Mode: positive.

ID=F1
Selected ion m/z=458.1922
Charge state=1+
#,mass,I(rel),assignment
1,67.054,90,C5H7+
2,81.070,167,C6H9+
3,85.028,178,C4H5O2+
4,87.044,147,C4H7O2+
5,89.060,357,C4H9O2+
6,93.070,100,C7H9+
7,95.085,129,C7H11+
8,107.085,116,C8H11+
9,109.101,98,C8H13+
10,133.086,156,
11,143.107,289,C8H15O2+
12,144.111,124,
13,166.086,150,C9H12NO2+
14,227.081,118,C13H11N2O2+
15,255.077,184,C14H11N2O3+
16,263.081,98,C16H11N2O2+
17,279.075,161,C13H13NO6+•
18,281.093,127,C16H13N2O3+
19,291.075,268,C14H13NO6+•
20,299.102,416,C16H15N2O4+
21,309.086,999,C17H13N2O4+
22,327.097,653,C17H15N2O5+
23,392.160,161,C22H22N3O4+ (CH6O3 lost)
24,394.177,151,C22H24N3O4+ (CH2O2 + H2O lost)
25,412.110,207,
26,412.187,90,C22H26N3O5+ (CH2O2 lost)
27,440.181,814,C23H26N3O6+ (H2O lost)
28,458.192,298,C23H28N3O7+ (precursor)
END
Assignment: C23H28N3O7+; most likely C23H27N3O7 as [M+H]+. No structure assigned. Retention time: 265 s.

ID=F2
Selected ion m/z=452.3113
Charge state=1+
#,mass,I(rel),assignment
1,67.054,30,C5H7+
2,81.070,51,C6H9+
3,83.060,39,C4H7N2+
4,89.060,34,
5,93.070,29,C7H9+
6,95.060,87,C5H7N2+
7,95.085,49,C7H11+
8,105.070,17,C8H9+
9,107.085,34,C8H11+
10,109.101,41,C8H13+
11,110.071,712,C5H8N3+
12,112.087,59,C5H10N3+
13,119.086,22,C9H11+
14,121.101,23,C9H13+
15,131.085,23,C10H11+
16,133.101,30,
17,135.117,19,C10H15+
18,145.101,25,C11H13+
19,147.117,29,C11H15+
20,156.077,310,C6H10N3O2+
21,159.117,29,C12H15+
22,166.086,27,
23,379.300,18,
24,398.309,30,
25,406.306,192,
26,407.306,19,
27,408.324,24,
28,452.312,999,C24H42N3O5+ (precursor)
END
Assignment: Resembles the [M+H-H2O]+ spectrum of His-CA (CC(CCC(=O)NC(Cc1c[nH]cn1)C(=O)O)C1CCC2C3C(O)CC4CC(O)CCC4(C)C3CC(O)C12C, m/z 528.3432); the precursor differs by -C6H4. Ion formula C24H42N3O5+. Treat the relationship as a lead only. Retention time: 266 s.

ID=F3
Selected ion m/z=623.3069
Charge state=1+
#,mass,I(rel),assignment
1,73.029,174,C3H5O2+
2,81.034,132,C5H5O+
3,81.070,148,C6H9+
4,83.049,184,C5H7O+
5,87.044,286,C4H7O2+
6,89.060,517,
7,105.070,159,C8H9+
8,124.076,187,C7H10NO+
9,133.086,363,
10,138.091,297,C8H12NO+
11,166.086,283,C9H12NO2+
12,177.112,120,
13,180.101,458,C10H14NO2+
14,208.096,308,C11H14NO3+
15,287.139,121,C16H19N2O3+
16,289.154,158,C16H21N2O3+
17,299.139,812,C17H19N2O3+
18,301.154,999,C17H21N2O3+
19,303.170,207,C17H23N2O3+
20,305.148,277,C16H21N2O4+
21,317.151,112,C17H21N2O4+
22,414.178,160,C22H26N2O6+•
23,466.197,130,C25H28N3O6+
24,468.213,942,C25H30N3O6+
25,498.224,138,C26H32N3O7+
26,499.222,126,C30H31N2O5+
27,605.298,146,C33H41N4O7+ (H2O lost)
28,623.306,114,C33H43N4O8+ (precursor)
END
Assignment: C33H43N4O8+; most likely C33H42N4O8 as [M+H]+. No structure assigned. Class: Tetrapyrroles and derivatives. Retention time: 267 s.

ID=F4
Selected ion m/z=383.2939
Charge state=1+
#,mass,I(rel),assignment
1,81.070,281,C6H9+
2,93.070,258,C7H9+
3,95.086,752,C7H11+
4,105.070,164,C8H9+
5,107.085,221,C8H11+
6,109.101,187,C8H13+
7,119.085,168,C9H11+
8,121.101,233,C9H13+
9,133.101,218,
10,135.117,245,C10H15+
11,143.086,185,C11H11+
12,145.101,296,C11H13+
13,147.117,210,C11H15+
14,157.101,171,C12H13+
15,159.117,206,C12H15+
16,169.101,292,C13H13+
17,183.117,208,C14H15+
18,187.148,258,C14H19+
19,197.132,224,C15H17+
20,225.164,211,C17H21+
21,239.180,416,C18H23+
22,251.179,596,C19H23+
23,265.195,202,C20H25+
24,283.206,185,C20H27O+
25,305.226,162,C23H29+ (C3H10O2 lost)
26,347.273,627,C26H35+ (2 H2O lost)
27,365.284,734,C26H37O+ (H2O lost)
28,383.293,999,C26H39O2+ (precursor)
END
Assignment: The ion is C26H39O2+. Class: Steroids and steroid derivatives. Retention time: 269 s.

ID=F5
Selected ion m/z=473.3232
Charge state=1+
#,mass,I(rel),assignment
1,67.055,8,C5H7+
2,69.070,13,C5H9+
3,73.029,7,C3H5O2+
4,79.054,13,C6H7+
5,81.070,27,C6H9+
6,85.029,24,C4H5O2+
7,85.101,31,C6H13+
8,87.044,19,C4H7O2+
9,89.060,119,
10,93.070,15,C7H9+
11,95.086,20,C7H11+
12,105.070,13,C8H9+
13,107.085,23,C8H11+
14,109.101,20,C8H13+
15,121.101,14,C9H13+
16,123.117,8,C9H15+
17,131.086,14,C10H11+
18,133.086,64,
19,133.101,15,
20,135.117,14,C10H15+
21,145.101,13,C11H13+
22,147.117,7,C11H15+
23,165.091,12,C10H13O2+
24,173.133,21,C13H17+
25,177.112,12,
26,357.280,15,C24H37O2+
27,431.264,26,
28,473.325,999,C27H46NaO5+ (precursor)
END
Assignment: C27H46NaO5+; most likely C27H46O5 as [M+Na]+. No structure assigned. Retention time: 278 s.

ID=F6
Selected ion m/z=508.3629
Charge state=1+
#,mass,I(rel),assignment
1,60.081,213,C3H10N+
2,67.055,146,C5H7+
3,79.054,111,C6H7+
4,81.070,248,C6H9+
5,83.049,380,C5H7O+
6,85.028,999,C4H5O2+
7,89.060,182,
8,93.070,155,C7H9+
9,95.086,298,C7H11+
10,100.076,198,C5H10NO+
11,107.085,113,C8H11+
12,109.065,109,C7H9O+
13,109.101,196,C8H13+
14,119.085,102,C9H11+
15,121.101,101,C9H13+
16,122.027,102,
17,130.086,185,C6H12NO2+
18,131.085,163,C10H11+
19,133.061,179,
20,133.086,103,
21,143.070,123,C7H11O3+
22,144.102,178,C7H14NO2+
23,145.101,117,C11H13+
24,173.132,255,C13H17+
25,191.143,198,C13H19O+
26,309.205,275,C18H29O4+
27,310.209,129,
28,454.336,149,
END
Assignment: Level 3: CAR 22:4;O2 | C29H49NO6 | [M+H]+. Retention time: 282 s.

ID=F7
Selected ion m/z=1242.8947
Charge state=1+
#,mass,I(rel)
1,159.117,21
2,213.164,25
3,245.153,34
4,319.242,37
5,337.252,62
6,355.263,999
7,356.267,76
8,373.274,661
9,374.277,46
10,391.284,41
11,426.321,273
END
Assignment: No annotation. Retention time: 296 s.

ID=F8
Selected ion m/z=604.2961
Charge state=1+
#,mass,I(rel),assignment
1,79.054,115,C6H7+
2,87.044,131,C4H7O2+
3,89.060,324,C4H9O2+
4,91.054,137,C7H7+
5,93.070,143,C7H9+
6,95.049,351,C6H7O+
7,105.070,180,C8H9+
8,117.070,198,C9H9+
9,121.065,106,C8H9O+
10,129.070,159,C10H9+
11,131.085,153,C10H11+
12,133.086,177,
13,141.070,118,C11H9+
14,143.086,408,C11H11+
15,145.101,99,C11H13+
16,147.080,115,C10H11O+
17,155.086,101,C12H11+
18,157.101,142,C12H13+
19,167.085,110,C13H11+
20,169.101,366,C13H13+
21,183.117,127,C14H15+
22,185.132,178,C14H17+
23,209.132,169,C16H17+
24,227.143,999,C16H19O+
25,287.164,367,C18H23O3+
26,299.138,167,
27,347.185,277,C20H27O5+
28,468.212,118,
END
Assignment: C28H46NO13+; most likely C28H42O13 as [M+NH4]+. No structure assigned. Retention time: 298 s.

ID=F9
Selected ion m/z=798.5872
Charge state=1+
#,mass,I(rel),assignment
1,67.055,49,C5H7+
2,79.054,94,C6H7+
3,81.034,134,C5H5O+
4,81.070,81,C6H9+
5,83.049,84,C5H7O+
6,89.060,63,
7,91.054,69,C7H7+
8,93.070,66,C7H9+
9,95.049,70,C6H7O+
10,95.085,46,C7H11+
11,105.070,80,C8H9+
12,107.086,52,C8H11+
13,117.070,40,C9H9+
14,119.085,41,C9H11+
15,131.086,73,C10H11+
16,133.101,49,
17,147.117,42,C11H15+
18,159.117,56,C12H15+
19,319.241,70,C24H31+
20,337.252,285,C24H33O+
21,355.263,938,C24H35O2+
22,356.266,103,
23,373.274,999,C24H37O3+
24,374.277,98,
25,391.284,947,C24H39O4+
26,392.288,105,
27,408.311,64,C24H42NO4+
28,447.347,57,C28H47O4+
END
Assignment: The ion is C48H80NO8+. Another ion of the same compound would help confirm this. Retention time: 320 s.

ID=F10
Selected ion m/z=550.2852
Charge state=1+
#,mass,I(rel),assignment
1,67.055,74,C5H7+
2,69.070,30,
3,79.054,63,C6H7+
4,81.070,48,C6H9+
5,91.054,64,C7H7+
6,93.070,55,C7H9+
7,95.085,61,C7H11+
8,105.070,55,C8H9+
9,107.085,51,C8H11+
10,117.070,205,C9H9+
11,119.085,60,C9H11+
12,131.086,281,C10H11+
13,145.101,223,C11H13+
14,173.132,999,C13H17+
15,174.136,58,
16,233.154,91,C15H21O2+
END
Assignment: C25H44NO12+; most likely C25H40O12 as [M+NH4]+. No structure assigned. Retention time: 321 s.

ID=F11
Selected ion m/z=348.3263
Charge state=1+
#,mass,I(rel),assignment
1,58.066,141,C3H8N+
2,69.070,12,
3,81.070,32,C6H9+
4,91.054,381,C7H7+
5,92.058,14,
6,94.032,11,
7,95.086,64,C7H11+
8,107.085,12,
9,109.101,32,C8H13+
10,119.086,381,C9H11+
11,120.089,19,
12,134.996,14,
13,151.148,64,C11H19+
14,228.232,45,C14H30NO+
15,230.248,11,
16,241.180,15,
17,256.263,204,C16H34NO+ (C7H8 lost)
18,257.267,17,
19,269.211,11,
20,289.177,13,
21,348.326,999,C23H42NO+ (precursor)
END
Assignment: The ion is C23H42NO+. Class: Benzene and substituted derivatives. Retention time: 333 s.

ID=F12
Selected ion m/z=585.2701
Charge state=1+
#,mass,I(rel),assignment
1,89.060,59,
2,133.086,32,
3,180.102,26,
4,197.153,43,C12H21O2+
5,225.102,47,C14H13N2O+
6,226.110,26,
7,236.107,23,
8,238.110,160,C15H14N2O+•
9,239.117,48,C15H15N2O+
10,241.134,47,C15H17N2O+
11,241.180,58,C14H25O3+
12,253.133,999,C16H17N2O+
13,254.139,167,
14,345.145,379,C18H21N2O5+
15,346.148,29,
16,585.267,21,C33H37N4O6+ (precursor)
END
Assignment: C33H37N4O6+; most likely C33H36N4O6 as [M+H]+. No structure assigned. Class: Tetrapyrroles and derivatives. Retention time: 335 s.
Chance of each structure for C33H36N4O6 [M+H]+: 7% C=CC1=C(C)C(=Cc2[nH]c(Cc3[nH]c(C=C4NC(=O)C(C)=C4CCC(=O)O)c(CCC(=O)O)c3C)c(C)c2C=C)NC1=O | 6% C=CC1=C(C)C(=O)NC1=Cc1[nH]c(Cc2[nH]c(C=C3NC(=O)C(C)=C3CCC(=O)O)c(CCC(=O)O)c2C)c(C)c1C=C | 5% C=CC1=C(C)C(=O)NC1=Cc1[nH]c(Cc2[nH]c(C=C3NC(=O)C(C)=C3CCC(=O)O)c(CCC(=O)O)c2C)c(C=C)c1C | 82% other

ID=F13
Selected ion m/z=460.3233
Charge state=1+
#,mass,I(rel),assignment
1,57.070,151,C4H9+
2,67.055,182,C5H7+
3,69.070,104,C5H9+
4,71.086,109,C5H11+
5,81.070,238,C6H9+
6,83.086,93,C6H11+
7,85.028,202,C4H5O2+
8,89.060,561,
9,93.070,125,C7H9+
10,94.065,116,C6H8N+
11,95.085,210,C7H11+
12,97.028,97,C5H5O2+
13,109.101,142,C8H13+
14,119.086,107,C9H11+
15,133.086,232,
16,165.091,158,C10H13O2+
17,195.123,106,C8H19O5+
18,205.122,103,C13H17O2+
19,262.253,188,C18H32N+
20,274.252,131,
21,280.263,183,C18H34NO+
22,304.262,178,
23,363.311,235,C20H43O5+ (C4H3NO2 lost)
24,394.296,362,C23H40NO4+ (CH6O3 lost)
25,406.295,343,C24H40NO4+ (3 H2O lost)
26,424.306,999,C24H42NO5+ (2 H2O lost)
27,425.309,103,
28,442.317,486,C24H44NO6+ (H2O lost)
END
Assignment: The ion is C24H46NO7+. Retention time: 345 s.

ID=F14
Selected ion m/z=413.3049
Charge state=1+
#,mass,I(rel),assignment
1,81.070,137,
2,93.070,140,
3,95.085,242,C7H11+
4,105.070,112,C8H9+
5,107.086,175,C8H11+
6,109.101,127,C8H13+
7,119.086,145,C9H11+
8,121.101,153,C9H13+
9,123.080,78,C8H11O+
10,131.086,90,C10H11+
11,133.101,132,
12,135.117,117,C10H15+
13,145.101,231,C11H13+
14,147.117,117,C11H15+
15,159.117,210,C12H15+
16,161.133,110,C12H17+
17,173.132,110,C13H17+
18,175.148,92,C13H19+
19,199.148,95,C15H19+
20,213.164,143,C16H21+
21,215.180,92,C16H23+
22,227.179,133,C17H23+
23,241.195,86,C18H25+
24,371.163,278,
25,372.166,247,
26,395.294,999,C27H39O2+ (H2O lost)
27,396.298,116,
28,413.306,127,C27H41O3+ (precursor)
END
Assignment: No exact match. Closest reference: a known compound, CC(CCCC(CO)C(=O)O)C1CCC2C3C(O)CC4CC(O)CCC4(C)C3CC(O)C12C ([M+H-2H2O]+ 431.3156), shifted by -18.0106 (-H2O). That gives C27H41O3+. The scaffold is a hypothesis. Retention time: 347 s.

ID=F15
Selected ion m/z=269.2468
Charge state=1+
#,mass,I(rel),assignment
1,55.055,334,C4H7+
2,57.070,999,C4H9+
3,67.055,285,C5H7+
4,69.070,916,C5H9+
5,71.086,797,C5H11+
6,81.070,668,C6H9+
7,83.086,912,C6H11+
8,85.101,465,C6H13+
9,93.070,368,C7H9+
10,95.086,741,C7H11+
11,97.065,350,C6H9O+
12,97.101,762,C7H13+
13,107.086,450,C8H11+
14,109.101,391,C8H13+
15,111.080,244,C7H11O+
16,111.117,274,C8H15+
17,121.101,602,C9H13+
18,123.117,200,C9H15+
19,125.096,271,C8H13O+
20,135.117,629,C10H15+
21,139.112,281,C9H15O+
22,149.133,539,
23,153.127,219,C10H17O+
24,163.148,354,
25,167.143,155,C11H19O+
26,177.164,270,
27,233.226,604,C17H29+ (2 H2O lost)
28,251.237,269,C17H31O+ (H2O lost)
END
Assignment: The ion is C17H33O2+. Class: Fatty Acyls. Retention time: 390 s.
Chance of each structure for C17H34O3 [M+H-H2O]+: 7% methyl 7-hydroxyhexadecanoate, CCCCCCCCCC(O)CCCCCC(=O)OC | 7% methyl 10-hydroxyhexadecanoate, CCCCCCC(O)CCCCCCCCC(=O)OC | 6% methyl 8-hydroxyhexadecanoate, CCCCCCCCC(O)CCCCCCC(=O)OC | 5% methyl 6-hydroxyhexadecanoate, CCCCCCCCCCC(O)CCCCC(=O)OC | 3% methyl 9-hydroxyhexadecanoate, CCCCCCCC(O)CCCCCCCC(=O)OC | 72% other

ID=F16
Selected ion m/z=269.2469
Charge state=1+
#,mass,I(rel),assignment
1,55.055,293,C4H7+
2,57.070,506,C4H9+
3,67.055,295,C5H7+
4,69.070,831,C5H9+
5,71.086,330,C5H11+
6,79.054,163,C6H7+
7,81.070,744,C6H9+
8,83.086,912,C6H11+
9,85.101,185,C6H13+
10,93.070,406,C7H9+
11,95.085,609,C7H11+
12,97.065,339,C6H9O+
13,97.101,729,C7H13+
14,107.085,480,C8H11+
15,109.101,402,C8H13+
16,111.080,250,C7H11O+
17,111.117,277,C8H15+
18,121.101,772,C9H13+
19,123.117,325,C9H15+
20,125.096,169,C8H13O+
21,135.117,837,C10H15+
22,137.132,219,C10H17+
23,139.112,163,C9H15O+
24,149.132,591,
25,153.127,120,C10H17O+
26,163.148,342,
27,219.211,999,C16H27+ (CH6O2 lost)
28,237.221,581,C16H29O+ (CH4O lost)
END
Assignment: The ion is C17H33O2+. Class: Fatty Acyls. Retention time: 425 s.
Chance of each structure for C17H34O3 [M+H-H2O]+: 7% methyl 7-hydroxyhexadecanoate, CCCCCCCCCC(O)CCCCCC(=O)OC | 7% methyl 10-hydroxyhexadecanoate, CCCCCCC(O)CCCCCCCCC(=O)OC | 6% methyl 8-hydroxyhexadecanoate, CCCCCCCCC(O)CCCCCCC(=O)OC | 5% methyl 6-hydroxyhexadecanoate, CCCCCCCCCCC(O)CCCCC(=O)OC | 3% methyl 9-hydroxyhexadecanoate, CCCCCCCC(O)CCCCCCCC(=O)OC | 72% other

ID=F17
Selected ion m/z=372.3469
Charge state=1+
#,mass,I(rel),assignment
1,57.070,55,C4H9+
2,67.055,63,C5H7+
3,69.070,57,C5H9+
4,70.065,50,C4H8N+
5,71.086,47,C5H11+
6,73.029,60,C3H5O2+
7,74.060,321,C3H8NO+
8,81.070,97,C6H9+
9,83.086,44,C6H11+
10,86.060,56,C4H8NO+
11,88.076,50,C4H10NO+
12,89.060,280,
13,95.085,119,C7H11+
14,97.101,49,C7H13+
15,98.060,109,C5H8NO+
16,109.101,76,C8H13+
17,112.028,42,
18,116.071,453,C5H10NO2+
19,133.086,151,
20,283.262,472,C18H35O2+ (C4H11NO lost)
21,306.314,130,C21H40N+ (CH6O3 lost)
22,310.309,47,C20H40NO+ (C2H6O2 lost)
23,324.326,132,C21H42NO+ (CH4O2 lost)
24,336.325,334,C22H42NO+ (2 H2O lost)
25,337.329,46,
26,354.337,999,C22H44NO2+ (H2O lost)
27,355.339,102,
28,372.347,217,C22H46NO3+ (precursor)
END
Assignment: C22H46NO3+; most likely C22H45NO3 as [M+H]+. No structure assigned. Retention time: 447 s.
Chance of each structure for C22H45NO3 [M+H]+: 13% 1-hydroxy-2-(2-hydroxyethylamino)icosan-3-one, CCCCCCCCCCCCCCCCCC(=O)C(CO)NCCO | 3% 6-hexadecyl-4-(hydroxymethyl)-2-methyl-1,3-oxazinan-5-ol, CCCCCCCCCCCCCCCCC1OC(C)NC(CO)C1O | 84% other

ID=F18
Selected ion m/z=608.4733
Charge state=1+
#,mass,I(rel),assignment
1,69.070,41,C5H9+
2,81.070,25,
3,83.086,34,
4,89.060,126,
5,95.085,28,
6,97.101,21,
7,133.086,72,
8,309.278,999,C20H37O2+
9,310.281,344,
END
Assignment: C32H66NO9+; most likely C32H62O9 as [M+NH4]+. No structure assigned. Class: Fatty Acyls. Retention time: 486 s.
Chance of each structure for C32H62O9 [M+NH4]+: 17% CCCCCCCCC=CCCCCCCCC(=O)OCCOCCOCCOCCOCCOCCOCCO (in silico) | 83% other

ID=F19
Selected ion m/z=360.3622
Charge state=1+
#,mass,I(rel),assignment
1,57.070,16,
2,58.066,212,C3H8N+
3,71.086,12,
4,91.054,532,C7H7+
5,92.057,11,
6,119.085,17,
7,268.299,266,C18H38N+ (C7H8 lost)
8,269.302,22,
9,360.362,999,C25H46N+ (precursor)
END
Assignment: The ion is C25H46N+. Class: Benzene and substituted derivatives. Retention time: 497 s.

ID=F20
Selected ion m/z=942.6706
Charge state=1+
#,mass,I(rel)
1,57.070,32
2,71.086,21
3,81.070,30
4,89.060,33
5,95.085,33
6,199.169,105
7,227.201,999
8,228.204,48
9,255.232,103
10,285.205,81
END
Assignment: Unassigned. Retention time: 548 s.

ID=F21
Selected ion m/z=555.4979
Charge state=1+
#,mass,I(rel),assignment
1,57.070,425,C4H9+
2,67.055,192,C5H7+
3,69.070,350,C5H9+
4,71.086,393,C5H11+
5,73.065,208,C4H9O+
6,81.070,538,C6H9+
7,83.086,465,C6H11+
8,85.101,360,C6H13+
9,95.085,406,C7H11+
10,97.065,199,C6H9O+
11,97.101,461,C7H13+
12,107.085,274,C8H11+
13,109.101,311,C8H13+
14,121.101,366,C9H13+
15,123.117,240,C9H15+
16,125.096,195,C8H13O+
17,135.117,494,C10H15+
18,139.112,259,C9H15O+
19,149.133,528,C11H17+
20,153.127,231,C10H17O+
21,163.148,306,C12H19+
22,219.211,763,C16H27+
23,237.221,999,C16H29O+
24,247.242,448,C18H31+
25,255.232,831,C16H31O2+
26,265.252,775,C18H33O+
27,283.263,268,C18H35O2+
28,501.466,173,C34H61O2+ (3 H2O lost)
END
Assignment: C34H67O5+; most likely C34H66O5 as [M+H]+. No structure assigned. Class: Fatty Acyls. Retention time: 569 s.

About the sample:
Organism or sample type: Homo sapiens
MS platform: Q Exactive
Study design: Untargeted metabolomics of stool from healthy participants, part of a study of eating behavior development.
Run details: method: C18 RP-UHPLC, Q Exactive, positive mode; material: stool; clinical group: healthy; extract: ethanol-water (9:1)
Title: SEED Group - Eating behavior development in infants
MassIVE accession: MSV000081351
